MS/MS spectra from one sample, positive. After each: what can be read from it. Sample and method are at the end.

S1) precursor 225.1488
81.070;0.076 C6H9+
91.054;0.144 C7H7+
93.070;0.172 C7H9+
105.070;0.247 C8H9+
107.086;0.059 C8H11+
109.065;0.154 C7H9O+
119.086;0.092 C9H11+
131.086;0.073 C10H11+ (loss of C3H10O3)
133.101;0.908
147.117;0.800 C11H15+ (loss of C2H6O3)
151.076;0.071 C9H11O2+ (loss of C4H10O)
151.112;1.000 C10H15O+ (loss of C3H6O2)
165.091;0.064 C10H13O2+ (loss of C3H8O)
165.128;0.083 C11H17O+ (loss of C2H4O2)
169.086;0.095 C9H13O3+ (loss of C4H8)
175.112;0.175 C12H15O+ (loss of CH6O2)
193.122;0.110 C12H17O2+ (loss of CH4O)
207.140;0.140
Which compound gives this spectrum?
Ion formula C13H21O3+; adduct and structure open. RT 88 s.

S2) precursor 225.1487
81.069;0.089 C6H9+
91.054;0.173 C7H7+
93.070;0.169 C7H9+
105.070;0.233 C8H9+
107.086;0.061 C8H11+
109.065;0.154 C7H9O+
119.086;0.083 C9H11+
131.086;0.086 C10H11+ (loss of C3H10O3)
133.101;0.932
147.117;0.820 C11H15+ (loss of C2H6O3)
151.076;0.082 C9H11O2+ (loss of C4H10O)
151.112;1.000 C10H15O+ (loss of C3H6O2)
165.091;0.077 C10H13O2+ (loss of C3H8O)
165.128;0.088 C11H17O+ (loss of C2H4O2)
169.086;0.112 C9H13O3+ (loss of C4H8)
175.112;0.164 C12H15O+ (loss of CH6O2)
193.122;0.111 C12H17O2+ (loss of CH4O)
207.140;0.155
Which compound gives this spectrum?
Ion formula C13H21O3+; adduct and structure open. RT 94 s.

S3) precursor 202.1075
83.049;0.331 C5H7O+
84.045;0.470 C4H6NO+
86.060;0.249 C4H8NO+
98.060;0.966 C5H8NO+
99.044;0.476 C5H7O2+
100.076;0.201 C5H10NO+
110.060;0.224 C6H8NO+ (loss of C3H8O3)
111.044;0.321 C6H7O2+ (loss of C3H9NO2)
112.076;0.220 C6H10NO+ (loss of C3H6O3)
124.076;0.235 C7H10NO+ (loss of C2H6O3)
125.060;0.394 C7H9O2+ (loss of C2H7NO2)
126.055;0.422 C6H8NO2+ (loss of C3H8O2)
128.071;0.362 C6H10NO2+ (loss of C3H6O2)
140.071;1.000 C7H10NO2+ (loss of C2H6O2)
142.086;0.560 C7H12NO2+ (loss of C2H4O2)
170.081;0.277 C8H12NO3+ (loss of CH4O)
184.097;0.286 C9H14NO3+ (loss of H2O)
202.107;0.635 C9H16NO4+ precursor
Annotation?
Ion formula C9H16NO4+; adduct and structure open. RT 96 s.

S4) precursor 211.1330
81.070;0.067 C6H9+
91.054;0.118 C7H7+
93.070;0.144 C7H9+
95.049;0.049 C6H7O+
105.070;0.133 C8H9+
107.086;0.060 C8H11+
109.065;0.113 C7H9O+
119.086;0.057 C9H11+ (loss of C3H8O3)
131.086;0.076 C10H11+ (loss of C2H8O3)
133.101;1.000
137.060;0.091 C8H9O2+ (loss of C4H10O)
147.117;0.242 C11H15+ (loss of CH2O2 + H2O)
151.076;0.051 C9H11O2+ (loss of C3H8O)
151.112;0.692 C10H15O+ from *C1CCC(=O)C1CC=CCC
155.070;0.208 C8H11O3+ from *CC1C(=O)CCC1CC(=O)O
175.112;0.115 C12H15O+ (loss of 2 H2O)
193.122;0.231 C12H17O2+ (loss of H2O)
211.133;0.107 C12H19O3+ precursor
Best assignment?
Jasmonic acid, C12H18O3, [M+H]+, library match (level 2). SMILES CCC=CCC1C(=O)CCC1CC(=O)O. RT 100 s.

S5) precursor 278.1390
84.045;0.022 C4H6NO+
111.044;0.020 C6H7O2+
125.060;0.023 C7H9O2+
126.055;0.061 C6H8NO2+
126.091;0.023 C7H12NO+
133.101;0.035
147.117;0.028 C11H15+
151.112;0.047 C10H15O+
168.066;0.024 C8H10NO3+
207.138;0.022 C13H19O2+ (loss of C2HNO2)
225.149;0.056
232.134;0.037 C14H18NO2+ (loss of CH2O2)
246.113;0.034 C14H16NO3+ (loss of CH4O)
260.089;0.034
260.128;0.048 C15H18NO3+ (loss of H2O)
260.165;0.020
261.126;0.025
278.140;1.000 C15H20NO4+ precursor
What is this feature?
Ion formula C15H20NO4+; adduct and structure open. RT 103 s.

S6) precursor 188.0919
84.045;0.870 C4H6NO+
86.060;0.097 C4H8NO+
96.045;0.079 C5H6NO+ (loss of C3H8O3)
111.044;0.054 C6H7O2+ (loss of C2H7NO2)
114.055;0.230 C5H8NO2+ (loss of C3H6O2)
126.055;1.000 C6H8NO2+ (loss of C2H6O2)
128.071;0.530 C6H10NO2+ (loss of C2H4O2)
146.081;0.445 C6H12NO3+ (loss of C2H2O)
156.066;0.232 C7H10NO3+ (loss of CH4O)
170.081;0.048 C8H12NO3+ (loss of H2O)
188.092;0.140 C8H14NO4+ precursor
Identity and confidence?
Ion formula C8H14NO4+; adduct and structure open. RT 95 s.

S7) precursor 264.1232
111.044;0.019 C6H7O2+
127.039;0.062 C6H7O3+
133.101;0.021
138.055;0.026 C7H8NO2+
142.087;0.020 C7H12NO2+
151.112;0.019 C10H15O+
180.139;0.017 C11H18NO+ (loss of C3O3)
181.147;0.020
196.097;0.135 C10H14NO3+ (loss of C4H4O)
200.107;0.018 C13H14NO+ (loss of CH2O2 + H2O)
202.124;0.025
211.133;0.025
218.117;0.035 C13H16NO2+ (loss of CH2O2)
220.132;0.031 C13H18NO2+ (loss of CO2)
232.097;0.021 C13H14NO3+ (loss of CH4O)
246.112;0.156 C14H16NO3+ (loss of H2O)
246.151;0.027
264.124;1.000 C14H18NO4+ precursor
Which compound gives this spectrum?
Ion formula C14H18NO4+; adduct and structure open. RT 101 s.

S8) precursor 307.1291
111.044;0.018 C6H7O2+
124.076;0.015 C7H10NO+
125.060;0.013 C7H9O2+
127.039;0.014 C6H7O3+
226.108;0.019 C11H16NO4+ (loss of C4H3NO)
243.114;0.016 C14H15N2O2+ (loss of CH2O2 + H2O)
245.129;0.043 C14H17N2O2+ (loss of CH2O3)
247.109;0.021 C13H15N2O3+ (loss of C2H4O2)
261.086;0.016
261.124;0.044 C14H17N2O3+ (loss of CH2O2)
263.139;0.032 C14H19N2O3+ (loss of CO2)
263.181;0.013
271.108;0.021 C15H15N2O3+ (loss of 2 H2O)
289.084;0.021
289.119;0.198 C15H17N2O4+ (loss of H2O)
289.155;0.039
290.103;0.020 C15H16NO5+ (loss of NH3)
307.130;1.000 C15H19N2O5+ precursor
What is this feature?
Ion formula C15H19N2O5+; adduct and structure open. RT 92 s.

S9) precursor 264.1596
109.029;0.011 C6H5O2+
127.039;0.023 C6H7O3+
133.101;0.012
137.024;0.019 C7H5O3+
169.050;0.021
179.034;0.012
180.138;0.012 C11H18NO+ (loss of C4H4O2)
181.146;0.021
196.097;0.113 C10H14NO3+ (loss of C5H8)
202.123;0.014 C13H16NO+ (loss of C2H6O2)
204.102;0.012 C12H14NO2+ (loss of C3H8O)
211.133;0.012 C12H19O3+ (loss of C3H3N)
214.108;0.011
218.118;0.020 C13H16NO2+ (loss of C2H6O)
220.133;0.025 C13H18NO2+ (loss of C2H4O)
246.112;0.064
246.150;0.017
264.160;1.000 C15H22NO3+ precursor
What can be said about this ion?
Ion formula C15H22NO3+; adduct and structure open. RT 96 s.

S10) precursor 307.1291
85.029;0.012 C4H5O2+
87.044;0.011 C4H7O2+
219.113;0.012 C12H15N2O2+ (loss of C3H4O3)
229.097;0.014 C13H13N2O2+ (loss of C2H6O3)
243.113;0.020 C14H15N2O2+ (loss of CH2O2 + H2O)
244.096;0.011
245.129;0.048 C14H17N2O2+ (loss of CH2O3)
261.089;0.011
261.123;0.042 C14H17N2O3+ (loss of CH2O2)
263.140;0.030 C14H19N2O3+ (loss of CO2)
271.107;0.025 C15H15N2O3+ (loss of 2 H2O)
275.140;0.012
279.134;0.011 C14H19N2O4+ (loss of CO)
289.083;0.023
289.118;0.223 C15H17N2O4+ (loss of H2O)
289.154;0.018
290.101;0.018
307.130;1.000 C15H19N2O5+ precursor
Annotation?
Ion formula C15H19N2O5+; adduct and structure open. RT 104 s.

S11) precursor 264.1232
110.060;0.020 C6H8NO+
111.044;0.020 C6H7O2+
126.055;0.019 C6H8NO2+
127.039;0.031 C6H7O3+
128.070;0.018 C6H10NO2+
138.055;0.019 C7H8NO2+
140.071;0.032 C7H10NO2+
142.086;0.035 C7H12NO2+
196.097;0.114 C10H14NO3+ (loss of C4H4O)
202.123;0.021 C13H16NO+ (loss of CH2O3)
214.107;0.018 C10H16NO4+ (loss of C4H2)
218.118;0.044 C13H16NO2+ (loss of CH2O2)
220.133;0.031 C13H18NO2+ (loss of CO2)
228.123;0.022
232.118;0.021
246.111;0.090
246.152;0.029
264.124;1.000 C14H18NO4+ precursor
Which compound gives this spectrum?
Ion formula C14H18NO4+; adduct and structure open. RT 89 s.

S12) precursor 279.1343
126.055;0.024 C6H8NO2+
140.071;0.057 C7H10NO2+
149.024;0.162 C8H5O3+
163.087;0.021 C9H11N2O+
202.107;0.062 C9H16NO4+ (loss of C5H3N)
216.104;0.020
217.133;0.029 C13H17N2O+ (loss of CH2O3)
219.114;0.017 C12H15N2O2+ (loss of C2H4O2)
233.094;0.027
233.130;0.041
234.113;0.019 C13H16NO3+ (loss of CH3NO)
235.145;0.019
243.115;0.030
247.109;0.017 C13H15N2O3+ (loss of CH4O)
261.088;0.054
261.124;0.169 C14H17N2O3+ (loss of H2O)
262.105;0.025
279.135;1.000 C14H19N2O4+ precursor
Best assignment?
Ion formula C14H19N2O4+; adduct and structure open. RT 106 s.

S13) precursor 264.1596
84.045;0.015 C4H6NO+
110.060;0.017 C6H8NO+
111.044;0.017 C6H7O2+
127.039;0.022 C6H7O3+
140.071;0.018 C7H10NO2+
142.086;0.027 C7H12NO2+
169.050;0.015
181.147;0.018
196.097;0.099 C10H14NO3+ (loss of C5H8)
204.102;0.015 C12H14NO2+ (loss of C3H8O)
211.133;0.015 C12H19O3+ (loss of C3H3N)
214.107;0.015
218.118;0.032 C13H16NO2+ (loss of C2H6O)
220.133;0.018 C13H18NO2+ (loss of C2H4O)
228.123;0.014
246.112;0.079
246.152;0.015
264.160;1.000 C15H22NO3+ precursor
What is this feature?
Ion formula C15H22NO3+; adduct and structure open. RT 91 s.

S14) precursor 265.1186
84.045;0.031 C4H6NO+
111.044;0.021 C6H7O2+
126.055;0.145 C6H8NO2+
170.081;0.021 C8H12NO3+ (loss of C5H5NO)
173.108;0.019 C11H13N2+ (loss of C2H4O4)
188.092;0.186 C8H14NO4+ (loss of C5H3N)
191.119;0.027 C11H15N2O+ (loss of C2H2O3)
197.100;0.029
203.119;0.037 C12H15N2O+ (loss of CH2O3)
219.114;0.086 C12H15N2O2+ (loss of CH2O2)
220.097;0.028 C12H14NO3+ (loss of CH3NO)
221.128;0.033 C12H17N2O2+ (loss of CO2)
229.098;0.042 C13H13N2O2+ (loss of 2 H2O)
237.124;0.031 C12H17N2O3+ (loss of CO)
247.108;0.249 C13H15N2O3+ (loss of H2O)
247.144;0.054
248.091;0.037
265.120;1.000 C13H17N2O4+ precursor
Identity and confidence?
Ion formula C13H17N2O4+; adduct and structure open. Possibly formed in the source. RT 98 s.

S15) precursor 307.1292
83.049;0.013 C5H7O+
95.049;0.012 C6H7O+
110.060;0.013 C6H8NO+
124.076;0.015 C7H10NO+
226.108;0.020 C11H16NO4+ (loss of C4H3NO)
243.115;0.026
244.118;0.013
245.128;0.044 C14H17N2O2+ (loss of CH2O3)
246.113;0.013 C14H16NO3+ (loss of CH3NO2)
247.114;0.013
261.124;0.044 C14H17N2O3+ (loss of CH2O2)
263.139;0.027 C14H19N2O3+ (loss of CO2)
271.108;0.022 C15H15N2O3+ (loss of 2 H2O)
289.083;0.023
289.119;0.214 C15H17N2O4+ (loss of H2O)
289.154;0.023
290.104;0.017
307.130;1.000 C15H19N2O5+ precursor
Which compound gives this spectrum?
Ion formula C15H19N2O5+; adduct and structure open. RT 98 s.

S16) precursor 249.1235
127.076;0.085 C7H11O2+
144.081;0.037 C10H10N+
158.097;0.072 C11H12N+ (loss of C2H5NO3)
160.076;0.013 C10H10NO+ (loss of C3H7NO2)
172.099;0.051 C11H12N2+•
187.123;0.211 C12H15N2+ (loss of CH2O3)
202.086;0.047 C12H12NO2+ (loss of CH5NO)
203.118;0.052 C12H15N2O+ (loss of CH2O2)
204.103;0.013 C12H14NO2+ (loss of CH3NO)
205.097;0.017 C11H13N2O2+ (loss of C2H4O)
205.134;0.024 C12H17N2O+ (loss of CO2)
213.103;0.035 C13H13N2O+ (loss of 2 H2O)
221.129;0.014 C12H17N2O2+ (loss of CO)
231.079;0.021
231.113;0.189 C13H15N2O2+ (loss of H2O)
231.149;0.042
232.133;0.016
249.124;1.000 C13H17N2O3+ precursor
Which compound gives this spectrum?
Ion formula C13H17N2O3+; adduct and structure open. RT 93 s.

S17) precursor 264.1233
111.044;0.026 C6H7O2+
127.039;0.024 C6H7O3+
128.071;0.025 C6H10NO2+
142.086;0.026 C7H12NO2+
144.066;0.368 C6H10NO3+
155.035;0.019 C7H7O4+
190.071;0.050
196.097;0.060 C10H14NO3+ (loss of C4H4O)
204.102;0.019 C12H14NO2+ (loss of C2H4O2)
211.133;0.025
214.108;0.021 C10H16NO4+ (loss of C4H2)
218.118;0.040 C13H16NO2+ (loss of CH2O2)
220.132;0.027
232.097;0.025 C13H14NO3+ (loss of CH4O)
232.118;0.028
246.112;0.082 C14H16NO3+ (loss of H2O)
246.151;0.023
264.124;1.000 C14H18NO4+ precursor
Annotation?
Ion formula C14H18NO4+; adduct and structure open. RT 83 s.

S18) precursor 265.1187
110.060;0.015 C6H8NO+
177.103;0.026 C10H13N2O+ (loss of C3H4O3)
179.082;0.017 C9H11N2O2+ (loss of C4H6O2)
188.092;0.018 C8H14NO4+ (loss of C5H3N)
197.100;0.016
201.103;0.016 C12H13N2O+ (loss of CH2O2 + H2O)
203.119;0.032 C12H15N2O+ (loss of CH2O3)
205.098;0.015 C11H13N2O2+ (loss of C2H4O2)
219.114;0.064 C12H15N2O2+ (loss of CH2O2)
220.098;0.019 C12H14NO3+ (loss of CH3NO)
221.128;0.028 C12H17N2O2+ (loss of CO2)
229.098;0.041 C13H13N2O2+ (loss of 2 H2O)
237.124;0.020 C12H17N2O3+ (loss of CO)
247.069;0.017
247.108;0.251 C13H15N2O3+ (loss of H2O)
247.145;0.058
248.091;0.043 C13H14NO4+ (loss of NH3)
265.120;1.000 C13H17N2O4+ precursor
Identity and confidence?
Ion formula C13H17N2O4+; adduct and structure open. RT 104 s.

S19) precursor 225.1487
81.070;0.089 C6H9+
91.054;0.171 C7H7+
93.070;0.172 C7H9+
105.070;0.234 C8H9+
109.065;0.143 C7H9O+
119.086;0.091 C9H11+
131.086;0.073 C10H11+ (loss of C3H10O3)
133.101;0.902
147.117;0.803 C11H15+ (loss of C2H6O3)
151.076;0.078 C9H11O2+ (loss of C4H10O)
151.112;1.000 C10H15O+ (loss of C3H6O2)
165.091;0.071 C10H13O2+ (loss of C3H8O)
165.128;0.083 C11H17O+ (loss of C2H4O2)
169.086;0.103 C9H13O3+ (loss of C4H8)
175.112;0.172 C12H15O+ (loss of CH6O2)
193.123;0.114 C12H17O2+ (loss of CH4O)
207.138;0.161 C13H19O2+ (loss of H2O)
225.149;0.084 C13H21O3+ precursor
Identity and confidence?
Ion formula C13H21O3+; adduct and structure open. RT 100 s.

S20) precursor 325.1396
140.071;0.055 C7H10NO2+
234.113;0.057 C13H16NO3+ (loss of C2H5NO3)
251.139;0.075 C13H19N2O3+ (loss of C2H2O3)
261.124;0.076 C14H17N2O3+ (loss of CH2O2 + H2O)
262.108;0.054 C14H16NO4+ (loss of CH5NO2)
263.104;0.063 C13H15N2O4+ (loss of C2H6O2)
265.118;0.068 C13H17N2O4+ (loss of C2H4O2)
266.162;0.052
279.097;0.058 C13H15N2O5+ (loss of C2H6O)
279.134;0.090 C14H19N2O4+ (loss of CH2O2)
280.121;0.072
289.082;0.053
289.118;0.125 C15H17N2O4+ (loss of 2 H2O)
290.104;0.058
307.093;0.182
307.129;0.369 C15H19N2O5+ (loss of H2O)
308.115;0.171
325.141;1.000 C15H21N2O6+ precursor
Best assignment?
Ion formula C15H21N2O6+; adduct and structure open. RT 98 s.

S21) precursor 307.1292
83.049;0.020 C5H7O+
85.029;0.019 C4H5O2+
109.065;0.021 C7H9O+
111.044;0.018 C6H7O2+
151.075;0.015 C9H11O2+
226.106;0.029
243.114;0.022
245.129;0.036 C14H17N2O2+ (loss of CH2O3)
247.107;0.018
261.124;0.038 C14H17N2O3+ (loss of CH2O2)
263.140;0.026
263.180;0.021
271.107;0.027 C15H15N2O3+ (loss of 2 H2O)
289.082;0.034
289.119;0.201 C15H17N2O4+ (loss of H2O)
289.154;0.036
290.105;0.028
307.130;1.000 C15H19N2O5+ precursor
Annotation?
Ion formula C15H19N2O5+; adduct and structure open. RT 86 s.

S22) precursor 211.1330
81.070;0.079 C6H9+
91.054;0.119 C7H7+
93.070;0.138 C7H9+
105.070;0.141 C8H9+
107.086;0.064 C8H11+
109.065;0.117 C7H9O+
119.086;0.055 C9H11+ (loss of C3H8O3)
131.086;0.075 C10H11+ (loss of C2H8O3)
133.101;1.000
137.060;0.091 C8H9O2+ (loss of C4H10O)
147.117;0.241 C11H15+ (loss of CH2O2 + H2O)
151.076;0.053 C9H11O2+ (loss of C3H8O)
151.112;0.694 C10H15O+ from *C1CCC(=O)C1CC=CCC
155.070;0.193 C8H11O3+ from *CC1C(=O)CCC1CC(=O)O
165.128;0.049 C11H17O+ (loss of CH2O2)
175.112;0.110 C12H15O+ (loss of 2 H2O)
193.122;0.226 C12H17O2+ (loss of H2O)
211.133;0.102 C12H19O3+ precursor
Annotation?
Level 2: Jasmonic acid | C12H18O3 | [M+H]+ | CCC=CCC1C(=O)CCC1CC(=O)O. RT 94 s.

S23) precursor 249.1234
127.075;0.082 C7H11O2+
144.081;0.046 C10H10N+
150.058;0.015
158.097;0.087 C11H12N+ (loss of C2H5NO3)
160.076;0.015 C10H10NO+ (loss of C3H7NO2)
172.099;0.070 C11H12N2+•
187.123;0.293 C12H15N2+ (loss of CH2O3)
202.086;0.074 C12H12NO2+ (loss of CH5NO)
203.119;0.020
205.134;0.024 C12H17N2O+ (loss of CO2)
213.103;0.060 C13H13N2O+ (loss of 2 H2O)
231.079;0.025
231.113;0.194 C13H15N2O2+ (loss of H2O)
231.149;0.032
232.098;0.014 C13H14NO3+ (loss of NH3)
232.133;0.015
249.124;1.000 C13H17N2O3+ precursor
Annotation?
Ion formula C13H17N2O3+; adduct and structure open. RT 99 s.

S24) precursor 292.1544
83.049;0.017 C5H7O+
99.044;0.015 C5H7O2+
111.044;0.015 C6H7O2+
125.060;0.014 C7H9O2+
153.055;0.020 C8H9O3+
193.086;0.018 C11H13O3+ (loss of C5H9NO)
211.096;0.013 C11H15O4+ (loss of C5H7N)
221.081;0.018 C12H13O4+ (loss of C4H9N)
230.155;0.014 C15H20NO+ (loss of CH2O3)
239.091;0.016
246.149;0.016 C15H20NO2+ (loss of CH2O2)
257.101;0.024
274.110;0.018
274.145;0.040 C16H20NO3+ (loss of H2O)
274.181;0.013
275.105;0.017
275.140;0.014
292.155;1.000 C16H22NO4+ precursor
What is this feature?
Ion formula C16H22NO4+; adduct and structure open. RT 97 s.

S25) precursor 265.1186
84.045;0.081 C4H6NO+
111.044;0.027 C6H7O2+
126.055;0.315 C6H8NO2+
128.071;0.030 C6H10NO2+
170.081;0.070 C8H12NO3+ (loss of C5H5NO)
188.092;0.338 C8H14NO4+ (loss of C5H3N)
197.100;0.026
203.119;0.032 C12H15N2O+ (loss of CH2O3)
205.098;0.019 C11H13N2O2+ (loss of C2H4O2)
219.115;0.065
221.128;0.035 C12H17N2O2+ (loss of CO2)
229.099;0.034
237.123;0.023 C12H17N2O3+ (loss of CO)
247.070;0.019
247.108;0.208 C13H15N2O3+ (loss of H2O)
247.145;0.058
248.091;0.036
265.120;1.000 C13H17N2O4+ precursor
Which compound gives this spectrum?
Ion formula C13H17N2O4+; adduct and structure open. Possibly formed in the source. RT 92 s.

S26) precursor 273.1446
86.060;0.049 C4H8NO+
88.076;0.181 C4H10NO+
110.060;0.080 C6H8NO+
136.076;0.048 C8H10NO+
140.071;0.072 C7H10NO2+
142.086;0.042 C7H12NO2+
154.087;0.054 C8H12NO2+
164.070;0.058 C9H10NO2+
181.098;0.090 C9H13N2O2+ (loss of C3H8O3)
182.081;0.101 C9H12NO3+ (loss of C3H9NO2)
196.097;0.044 C10H14NO3+ (loss of C2H7NO2)
213.124;0.278 C10H17N2O3+ (loss of C2H4O2)
214.107;0.341 C10H16NO4+ (loss of C2H5NO)
231.134;1.000 C10H19N2O4+ (loss of C2H2O)
241.117;0.057
255.134;0.057 C12H19N2O4+ (loss of H2O)
256.119;0.047 C12H18NO5+ (loss of NH3)
256.166;0.069
Which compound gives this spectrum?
Ion formula C12H21N2O5+; adduct and structure open. RT 99 s.

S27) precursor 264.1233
85.029;0.019 C4H5O2+
112.076;0.026 C6H10NO+
127.039;0.040 C6H7O3+
133.101;0.019
137.023;0.027 C7H5O3+
138.055;0.022 C7H8NO2+
169.050;0.026 C8H9O4+ (loss of C6H9N)
181.146;0.035
196.097;0.192 C10H14NO3+ (loss of C4H4O)
202.123;0.023 C13H16NO+ (loss of CH2O3)
211.061;0.020
211.133;0.020
218.117;0.044 C13H16NO2+ (loss of CH2O2)
220.134;0.038 C13H18NO2+ (loss of CO2)
232.118;0.025
246.112;0.131 C14H16NO3+ (loss of H2O)
246.151;0.032
264.124;1.000 C14H18NO4+ precursor
What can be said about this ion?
Ion formula C14H18NO4+; adduct and structure open. RT 95 s.

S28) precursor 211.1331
81.070;0.070 C6H9+
91.054;0.115 C7H7+
93.070;0.128 C7H9+
105.070;0.132 C8H9+
107.086;0.068 C8H11+
109.065;0.118 C7H9O+
119.086;0.057 C9H11+ (loss of C3H8O3)
131.086;0.076 C10H11+ (loss of C2H8O3)
133.101;1.000
137.060;0.089 C8H9O2+ (loss of C4H10O)
147.117;0.241 C11H15+ (loss of CH2O2 + H2O)
151.076;0.055 C9H11O2+ (loss of C3H8O)
151.112;0.714 C10H15O+ from *C1CCC(=O)C1CC=CCC
152.071;0.095
155.070;0.206 C8H11O3+ from *CC1C(=O)CCC1CC(=O)O
175.112;0.108 C12H15O+ (loss of 2 H2O)
193.122;0.240 C12H17O2+ (loss of H2O)
211.133;0.099 C12H19O3+ precursor
Identity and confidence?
Level 2: Jasmonic acid | C12H18O3 | [M+H]+ | CCC=CCC1C(=O)CCC1CC(=O)O. RT 88 s.

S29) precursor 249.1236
127.075;0.073 C7H11O2+
144.081;0.045 C10H10N+
158.097;0.086 C11H12N+ (loss of C2H5NO3)
160.076;0.015 C10H10NO+ (loss of C3H7NO2)
172.100;0.070 C11H12N2+•
187.123;0.326 C12H15N2+ (loss of CH2O3)
202.086;0.075 C12H12NO2+ (loss of CH5NO)
203.118;0.024 C12H15N2O+ (loss of CH2O2)
213.103;0.060 C13H13N2O+ (loss of 2 H2O)
231.080;0.015
231.113;0.193 C13H15N2O2+ (loss of H2O)
231.148;0.028
232.099;0.013
232.134;0.021
249.124;1.000 C13H17N2O3+ precursor
What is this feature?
Ion formula C13H17N2O3+; adduct and structure open. RT 105 s.

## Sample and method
Source given for the study: Ocean Environmental Samples
Mass spectrometer: Q Exactive
Method: Q Exactive
Setting: ocean, CCE P2107 cruise
Study: 220420 CCEP2107JA EnvMetabOrbi
MassIVE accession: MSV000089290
